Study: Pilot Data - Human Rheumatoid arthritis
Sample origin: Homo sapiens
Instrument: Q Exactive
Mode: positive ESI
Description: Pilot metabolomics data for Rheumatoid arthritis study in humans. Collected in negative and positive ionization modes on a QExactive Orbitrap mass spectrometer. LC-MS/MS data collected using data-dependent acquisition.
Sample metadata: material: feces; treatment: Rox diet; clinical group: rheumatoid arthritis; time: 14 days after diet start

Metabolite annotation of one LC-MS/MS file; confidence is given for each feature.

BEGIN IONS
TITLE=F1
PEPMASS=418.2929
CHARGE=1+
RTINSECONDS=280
418.2926 26 C23H41NNaO4+ precursor
382.3181 3
258.2211 5 C18H28N+
254.1985 3
183.0628 78 C7H12NaO4+
170.1696 3
145.9785 2
125.0209 100 C4H6NaO3+
119.0855 3
109.1012 4 C8H13+
107.0858 3
95.0857 2
END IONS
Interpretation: Ion formula C23H41NNaO4+; adduct and structure open. This ion alone may not settle the call.

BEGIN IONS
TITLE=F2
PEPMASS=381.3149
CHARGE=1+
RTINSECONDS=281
381.3156 100 C27H41O+ precursor
363.3042 22 C27H39+
269.1904 11 C19H25O+
251.1802 16 C19H23+
211.1484 13 C16H19+
209.1328 8 C16H17+
201.1632 6 C15H21+
199.1484 7 C15H19+
197.1322 7 C15H17+
187.1479 8 C14H19+
175.1485 6 C13H19+
173.1328 8 C13H17+
169.1013 6 C13H13+
159.1172 10 C12H15+
149.1321 9 C11H17+
147.1168 11 C11H15+
145.1015 9 C11H13+
143.0854 11 C11H11+
135.1167 8 C10H15+
133.1013 7 C10H13+
123.1168 7 C9H15+
121.1014 7 C9H13+
119.0854 9 C9H11+
109.1013 20 C8H13+
107.0854 9 C8H11+
95.0855 15 C7H11+
93.0701 7 C7H9+
81.0699 13 C6H9+
END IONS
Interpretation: Ion formula C27H41O+; adduct and structure open. Likely class: Steroids and steroid derivatives.
Possible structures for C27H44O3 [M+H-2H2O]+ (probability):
- Calcitriol, C=C1C(=CC=C2CCCC3(C)C2CCC3C(C)CCCC(C)(C)O)CC(O)CC1O (0.28)
- Tacalcitol, C=C1C(=CC=C2CCCC3(C)C2CCC3C(C)CCC(O)C(C)C)CC(O)CC1O (0.06)
- CC(C)CC=CC(C)C1CCC2C3C(O)C=C4CC(O)CCC4(CO)C3CCC12C (0.03)
- none of these (0.63)

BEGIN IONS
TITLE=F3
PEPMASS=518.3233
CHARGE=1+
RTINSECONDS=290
518.3214 9 C26H49NO7P+ precursor
500.3130 5 C26H47NO6P+
467.2670 2
449.2562 3
184.0734 100 C5H15NO4P+
124.9996 6 C2H6O4P+
104.1070 91 C5H14NO+
86.0965 20 C5H12N+
60.0813 5 C3H10N+
END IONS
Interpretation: Fragments are those of a lysophosphatidylcholine. Mass fits LPC 18:3, C26H48NO7P, as [M+H]+.

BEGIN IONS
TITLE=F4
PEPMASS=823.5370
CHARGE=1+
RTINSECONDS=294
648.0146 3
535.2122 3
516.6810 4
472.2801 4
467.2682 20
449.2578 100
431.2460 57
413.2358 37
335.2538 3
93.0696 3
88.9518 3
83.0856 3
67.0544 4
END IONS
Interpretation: Unknown.

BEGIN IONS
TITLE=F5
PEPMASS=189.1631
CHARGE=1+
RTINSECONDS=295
189.1638 100 C14H21+ precursor
171.1175 2
161.1325 8 C12H17+
156.0932 1
147.1167 11 C11H15+
145.1012 1 C11H13+
143.0858 1
133.1011 23 C10H13+
131.0854 1 C10H11+
121.1011 3 C9H13+
119.0856 10 C9H11+
109.1012 8 C8H13+
107.0855 17 C8H11+
105.0699 6 C8H9+
97.1013 1
95.0855 20 C7H11+
93.0699 11 C7H9+
91.0542 3 C7H7+
83.0858 1
81.0700 16 C6H9+
79.0543 2 C6H7+
69.0702 1 C5H9+
67.9971 1
67.0546 2 C5H7+
55.0548 1
END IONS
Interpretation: Ion formula C14H21+; adduct and structure open.

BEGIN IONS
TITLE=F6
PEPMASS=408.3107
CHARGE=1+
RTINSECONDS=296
408.3112 11 C24H42NO4+ precursor
376.1091 2
373.2735 38 C24H37O3+
355.2631 100 C24H35O2+
337.2525 47 C24H33O+
319.2419 9 C24H31+
285.2233 3
241.1946 2
229.1586 3
227.1790 4
213.1638 7 C16H21+
211.1479 3
185.1321 2
171.1165 2
161.1329 2
159.1174 4 C12H15+
157.1017 3
147.1171 3
145.1015 2
133.1010 2
121.1012 4
109.1011 3
107.0853 3
95.0857 3
END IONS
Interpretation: Ion formula C24H42NO4+; adduct and structure open. Likely class: Steroids and steroid derivatives.

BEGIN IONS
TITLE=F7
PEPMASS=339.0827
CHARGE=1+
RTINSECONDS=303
339.0832 64 C15H19N2O3S2+ precursor
222.0041 2 C10H8NOS2+
220.0458 3
190.0320 75 C10H8NOS+
186.0583 100 C8H12NO2S+
180.0477 8 C9H10NOS+
160.0427 68 C6H10NO2S+
158.0634 6 C7H12NOS+
126.0371 4 C6H8NS+
70.9952 3 C3H3S+
END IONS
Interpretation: Tentative: Pyochelin Methyl Ester (C15H18N2O3S2, [M+H]+), COC(=O)C1CSC(C2CSC(c3ccccc3O)=N2)N1C, or a close isomer. Belongs to Organic acids and derivatives > Carboxylic acids and derivatives.

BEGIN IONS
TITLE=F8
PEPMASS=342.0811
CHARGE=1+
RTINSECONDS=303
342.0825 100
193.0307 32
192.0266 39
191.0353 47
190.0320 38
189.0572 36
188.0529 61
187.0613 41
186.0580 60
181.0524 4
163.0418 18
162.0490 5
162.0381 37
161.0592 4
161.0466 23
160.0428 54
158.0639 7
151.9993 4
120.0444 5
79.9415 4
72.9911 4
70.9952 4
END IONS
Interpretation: No confident match or formula.

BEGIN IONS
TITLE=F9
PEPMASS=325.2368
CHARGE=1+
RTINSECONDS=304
307.2271 100 C19H31O3+
279.2310 39 C18H31O2+
195.1362 6
175.1485 6 C13H19+
149.0958 6 C10H13O+
125.0961 12 C8H13O+
121.1000 7
121.0656 5 C8H9O+
107.0853 8 C8H11+
104.8522 6
95.0856 11 C7H11+
95.0163 7
93.0699 8 C7H9+
70.9695 6
67.0549 6 C5H7+
64.9779 6
57.0703 15 C4H9+
END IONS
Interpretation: Ion C19H33O4+, likely [M+H]+ of C19H32O4; structure open.

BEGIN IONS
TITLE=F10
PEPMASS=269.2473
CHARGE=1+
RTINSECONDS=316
269.2476 100 C17H33O2+ precursor
251.2373 23 C17H31O+
233.2263 17 C17H29+
151.1484 11 C11H19+
149.1327 23
137.1323 10 C10H17+
135.1168 53 C10H15+
123.1168 17 C9H15+
121.1012 70 C9H13+
111.1169 16 C8H15+
109.1012 42 C8H13+
107.0855 28 C8H11+
101.0597 16 C5H9O2+
97.1012 41 C7H13+
97.0648 20 C6H9O+
95.0855 86 C7H11+
93.0699 38 C7H9+
87.0441 52 C4H7O2+
85.1013 14 C6H13+
83.0857 50 C6H11+
83.0492 12 C5H7O+
81.0701 74 C6H9+
79.0544 26 C6H7+
71.0858 29 C5H11+
69.0702 53 C5H9+
67.0546 41 C5H7+
57.0704 39 C4H9+
55.0547 27 C4H7+
END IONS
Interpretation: Ion formula C17H33O2+; adduct and structure open.

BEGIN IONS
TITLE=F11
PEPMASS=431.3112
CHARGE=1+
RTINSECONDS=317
422.4303 5
413.3020 31 C22H41N2O5+
395.2922 14
326.2682 25 C19H36NO3+
298.2740 16 C18H36NO2+
280.2646 13
260.0367 5
233.2268 6 C17H29+
232.9105 5
217.8844 5
163.0717 9 C5H11N2O4+
145.0607 100 C5H9N2O3+
116.0342 10 C4H6NO3+
106.0499 46 C3H8NO3+
97.1011 6 C7H13+
90.9768 5
60.0449 10 C2H6NO+
END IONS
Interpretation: Ion C22H43N2O6+, likely [M+H]+ of C22H42N2O6; structure open. Likely class: Carboxylic acids and derivatives.
Possible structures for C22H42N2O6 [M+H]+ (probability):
- N-3-hydroxy-13-methyl-hexadecanoyl glycyl-serine, CC(C)CCCCCCCCCCCC(O)CC(=O)NCC(=O)NC(CO)C(=O)O (0.30)
- CCCCCCCCCCCCCCC(O)CC(=O)NCC(=O)NC(CO)C(=O)O (in silico) (0.03)
- CCCC(C)CCCCCCCCCC(O)CC(=O)NCC(=O)NC(CO)C(=O)O (0.03)
- none of these (0.64)

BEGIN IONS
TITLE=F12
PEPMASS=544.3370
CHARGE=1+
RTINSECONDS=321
485.2639 34 C23H43NaO7P+
384.7105 7
264.9982 9
208.0683 8
193.8803 7
146.9815 13 C2H5NaO4P+
144.8556 7
104.1070 100 C5H14NO+
88.0766 7 C4H10NO+
86.0965 15 C5H12N+
85.9874 6 C2NO3+
END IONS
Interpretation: Ion C26H52NNaO7P+, likely [M+Na]+ of C26H52NO7P; structure open. Likely class: Glycerophospholipids.

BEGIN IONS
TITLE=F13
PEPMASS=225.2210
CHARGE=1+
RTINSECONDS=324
225.2214 22 C15H29O+ precursor
220.9061 58
210.9212 27
207.2110 5 C15H27+
202.8949 9
201.9743 5
192.9109 26
174.9005 5
156.9742 4
153.0052 4
141.1274 8 C9H17O+
137.1323 6 C10H17+
123.1166 17 C9H15+
113.0960 99 C7H13O+
111.1168 6 C8H15+
109.1010 21 C8H13+
97.1011 12 C7H13+
95.0856 29 C7H11+
85.1013 100 C6H13+
83.0854 6 C6H11+
81.0700 23 C6H9+
73.0650 6 C4H9O+
71.0857 6 C5H11+
69.0702 12 C5H9+
67.0545 9 C5H7+
57.0704 27 C4H9+
END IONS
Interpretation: Ion formula C15H29O+; adduct and structure open.

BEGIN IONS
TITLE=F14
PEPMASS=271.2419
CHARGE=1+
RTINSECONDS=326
271.2421 100 C20H31+ precursor
215.1797 15 C16H23+
201.1640 9 C15H21+
189.1640 4 C14H21+
187.1479 4 C14H19+
177.1635 4 C13H21+
175.1484 10 C13H19+
173.1327 5 C13H17+
163.1480 11 C12H19+
161.1328 12 C12H17+
159.1166 6 C12H15+
149.1323 14 C11H17+
147.1168 6 C11H15+
145.1007 4 C11H13+
135.1166 7 C10H15+
133.1012 6 C10H13+
123.1169 9 C9H15+
121.1012 8 C9H13+
119.0856 6 C9H11+
109.1013 13 C8H13+
107.0855 9 C8H11+
105.0699 3 C8H9+
95.0854 14 C7H11+
93.0698 4 C7H9+
83.0858 2 C6H11+
81.0700 9 C6H9+
69.0702 4 C5H9+
67.0547 3 C5H7+
END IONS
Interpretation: Ion formula C20H31+; adduct and structure open.

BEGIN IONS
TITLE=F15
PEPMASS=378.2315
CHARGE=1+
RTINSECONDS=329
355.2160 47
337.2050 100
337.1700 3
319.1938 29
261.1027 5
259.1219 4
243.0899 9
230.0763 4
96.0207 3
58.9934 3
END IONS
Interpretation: Unassigned.

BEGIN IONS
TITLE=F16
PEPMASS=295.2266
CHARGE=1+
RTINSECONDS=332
277.2530 17
277.2165 16 C18H29O2+
259.2419 18
161.1326 21 C12H17+
147.1169 18 C11H15+
135.1168 25 C10H15+
133.1012 35 C10H13+
123.1169 23 C9H15+
121.1011 45 C9H13+
119.0856 32 C9H11+
113.0598 34 C6H9O2+
109.1012 44 C8H13+
107.0855 44 C8H11+
105.0700 21 C8H9+
97.1012 32 C7H13+
95.0856 100 C7H11+
93.0699 48 C7H9+
91.0542 24 C7H7+
87.0441 63 C4H7O2+
83.0857 62 C6H11+
81.0701 91 C6H9+
79.0544 34 C6H7+
71.0859 18 C5H11+
71.0494 18 C4H7O+
69.0702 64 C5H9+
67.0546 56 C5H7+
57.0704 25 C4H9+
55.0547 34 C4H7+
END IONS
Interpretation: Ion formula C18H31O3+; adduct and structure open.

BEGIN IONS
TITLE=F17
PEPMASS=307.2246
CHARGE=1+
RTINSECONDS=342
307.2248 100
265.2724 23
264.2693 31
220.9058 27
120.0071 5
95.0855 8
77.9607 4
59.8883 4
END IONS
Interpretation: Unknown.

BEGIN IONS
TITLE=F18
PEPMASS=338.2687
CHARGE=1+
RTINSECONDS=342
338.2693 100 C20H36NO3+ precursor
296.2588 17 C18H34NO2+
279.2318 8 C18H31O2+
278.2482 5 C18H32NO+
261.2204 4 C18H29O+
254.8519 2
254.2125 2 C15H28NO2+
191.9669 2
137.1329 3 C10H17+
135.1171 4 C10H15+
133.1012 3 C10H13+
123.1166 8 C9H15+
121.1014 4 C9H13+
119.0858 2 C9H11+
112.1118 3 C7H14N+
109.1012 20 C8H13+
107.0854 4 C8H11+
100.1122 6 C6H14N+
97.1012 3 C7H13+
95.0856 31 C7H11+
93.0701 4 C7H9+
86.0968 2 C5H12N+
81.0701 23 C6H9+
69.0702 4 C5H9+
67.0546 14 C5H7+
60.0449 19 C2H6NO+
END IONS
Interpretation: Ion formula C20H36NO3+; adduct and structure open.

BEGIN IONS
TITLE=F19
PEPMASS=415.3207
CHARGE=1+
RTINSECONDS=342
415.3198 22 C27H43O3+ precursor
357.2773 4
273.2215 100 C19H29O+
255.2108 63 C19H27+
227.1805 4
199.1486 5 C15H19+
173.1321 4 C13H17+
163.1120 5
161.1329 11 C12H17+
159.1172 6 C12H15+
147.1168 14 C11H15+
145.1021 4 C11H13+
121.1017 5 C9H13+
119.0857 27 C9H11+
109.1015 5 C8H13+
107.0856 7 C8H11+
105.0701 4 C8H9+
95.0858 5 C7H11+
85.0650 5
END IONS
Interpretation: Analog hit: Tigogenin | CC1CCC2(OC1)OC1CC3C4CCC5CC(O)CCC5(C)C4CCC3(C)C1C2C | [M+H]+ | delta -2.0157 | -H2. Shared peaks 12, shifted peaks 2. Formula C27H42O3, [M+H]+. The formula is firmer than the structure.

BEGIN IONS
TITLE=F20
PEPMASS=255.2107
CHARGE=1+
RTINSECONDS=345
255.2111 100 C19H27+ precursor
234.8148 4
231.9004 9
218.7600 4
214.9148 4
203.8826 5
195.1379 8
173.1334 11 C13H17+
171.1171 4 C13H15+
161.1326 6 C12H17+
159.1173 9 C12H15+
149.1332 4 C11H17+
147.1172 11 C11H15+
145.1016 6 C11H13+
129.1467 4
109.1013 4 C8H13+
95.0857 5 C7H11+
END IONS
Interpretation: Ion formula C19H27+; adduct and structure open.

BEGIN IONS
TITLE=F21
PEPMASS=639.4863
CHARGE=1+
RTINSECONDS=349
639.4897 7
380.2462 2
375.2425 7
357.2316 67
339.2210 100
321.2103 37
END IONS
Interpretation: No confident match or formula.

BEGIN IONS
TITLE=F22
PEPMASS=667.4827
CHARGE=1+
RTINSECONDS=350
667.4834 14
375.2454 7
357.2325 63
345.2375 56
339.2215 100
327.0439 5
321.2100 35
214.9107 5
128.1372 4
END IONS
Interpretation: No annotation.

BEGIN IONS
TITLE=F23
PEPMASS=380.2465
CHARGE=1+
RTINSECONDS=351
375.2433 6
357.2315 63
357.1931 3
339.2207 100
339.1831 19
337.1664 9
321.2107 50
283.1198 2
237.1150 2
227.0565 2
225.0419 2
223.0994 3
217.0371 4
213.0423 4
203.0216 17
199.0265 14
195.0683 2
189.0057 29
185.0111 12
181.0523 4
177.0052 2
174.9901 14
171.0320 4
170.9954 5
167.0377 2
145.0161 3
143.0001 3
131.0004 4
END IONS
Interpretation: No confident match or formula.

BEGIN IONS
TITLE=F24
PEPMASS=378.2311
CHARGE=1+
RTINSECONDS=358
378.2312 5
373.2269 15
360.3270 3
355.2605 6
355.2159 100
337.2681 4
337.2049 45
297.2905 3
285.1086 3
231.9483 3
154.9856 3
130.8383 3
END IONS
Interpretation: Unknown.

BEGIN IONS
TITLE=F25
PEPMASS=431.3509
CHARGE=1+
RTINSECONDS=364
431.3520 14 C28H47O3+ precursor
426.7084 6
413.3398 6
312.2970 9
265.7769 5
221.1174 11 C13H17O3+
217.1220 6 C14H17O2+
203.1079 7
191.1062 10 C12H15O2+
177.0913 9 C11H13O2+
151.0755 100 C9H11O2+
95.0861 6 C7H11+
83.0857 8 C6H11+
57.0703 4
55.9873 4
52.9465 4
END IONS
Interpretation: Ion formula C28H47O3+; adduct and structure open. Likely class: Prenol lipids.
